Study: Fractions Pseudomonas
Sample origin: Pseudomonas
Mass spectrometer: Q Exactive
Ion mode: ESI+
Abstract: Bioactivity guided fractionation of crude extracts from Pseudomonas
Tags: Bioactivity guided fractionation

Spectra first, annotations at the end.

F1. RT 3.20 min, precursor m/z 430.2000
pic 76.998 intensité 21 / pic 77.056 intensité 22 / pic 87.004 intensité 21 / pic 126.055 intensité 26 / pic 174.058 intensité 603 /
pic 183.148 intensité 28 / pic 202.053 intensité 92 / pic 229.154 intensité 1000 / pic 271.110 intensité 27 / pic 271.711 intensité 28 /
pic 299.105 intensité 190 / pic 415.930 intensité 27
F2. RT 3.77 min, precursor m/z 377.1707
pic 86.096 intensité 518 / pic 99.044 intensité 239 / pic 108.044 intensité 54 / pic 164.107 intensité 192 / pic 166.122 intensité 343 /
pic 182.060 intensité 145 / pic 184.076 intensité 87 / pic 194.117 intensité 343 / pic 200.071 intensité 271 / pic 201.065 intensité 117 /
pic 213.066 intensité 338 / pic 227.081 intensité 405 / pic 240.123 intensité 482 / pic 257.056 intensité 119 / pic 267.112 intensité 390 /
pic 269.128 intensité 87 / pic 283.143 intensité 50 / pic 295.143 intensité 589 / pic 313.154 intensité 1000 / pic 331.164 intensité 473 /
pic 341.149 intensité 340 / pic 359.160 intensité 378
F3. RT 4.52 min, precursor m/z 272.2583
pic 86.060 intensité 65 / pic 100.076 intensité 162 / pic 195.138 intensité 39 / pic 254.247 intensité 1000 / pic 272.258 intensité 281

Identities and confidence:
F1 (430.2000): Ion C19H32N3O6S+, likely [M+H]+ of C19H31N3O6S; structure open. Likely class: Carboxylic acids and derivatives. Confidence 0.92.
Annotated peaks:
299.105: C13H19N2O4S+ (C6H13NO2 lost)
229.154: C11H21N2O3+
202.053: C8H12NO3S+
174.058: C7H12NO2S+
F2 (377.1707): Ion C19H25N2O6+, likely [M+H]+ of C19H24N2O6; structure open.
Annotated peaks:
359.160: C19H23N2O5+ (H2O lost)
341.149: C19H21N2O4+ (2 H2O lost)
331.164: C18H23N2O4+ (CH2O2 lost)
313.154: C18H21N2O3+ (CH2O2 + H2O lost)
295.143: C18H19N2O2+ (CH6O4 lost)
283.143: C17H19N2O2+ (C2H6O4 lost)
269.128: C16H17N2O2+ (C3H8O4 lost)
267.112: C16H15N2O2+ (C3H10O4 lost)
240.123: C12H18NO4+ (C7H7NO2 lost)
227.081: C13H11N2O2+ (C6H14O4 lost)
213.066: C12H9N2O2+ (C7H16O4 lost)
201.065: C11H9N2O2+ (C8H16O4 lost)
200.071: C12H10NO2+ (C7H15NO4 lost)
194.117: C11H16NO2+ (C8H9NO4 lost)
184.076: C12H10NO+ (C7H15NO5 lost)
182.060: C12H8NO+ (C7H17NO5 lost)
166.122: C10H16NO+
164.107: C10H14NO+
108.044: C6H6NO+
99.044: C5H7O2+
86.096: C5H12N+
F3 (272.2583): Ion C16H34NO2+, likely [M+H]+ of C16H33NO2; structure open. Confidence 0.81.
Annotated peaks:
272.258: precursor
254.247: C16H32NO+ (H2O lost)
100.076: C5H10NO+ (C11H24O lost)
86.060: C4H8NO+ (C12H26O lost)
Candidates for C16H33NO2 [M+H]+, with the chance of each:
0.11 CCCCCCCCCCCCN1CCOC(O)C1 (in silico)
0.89 not listed
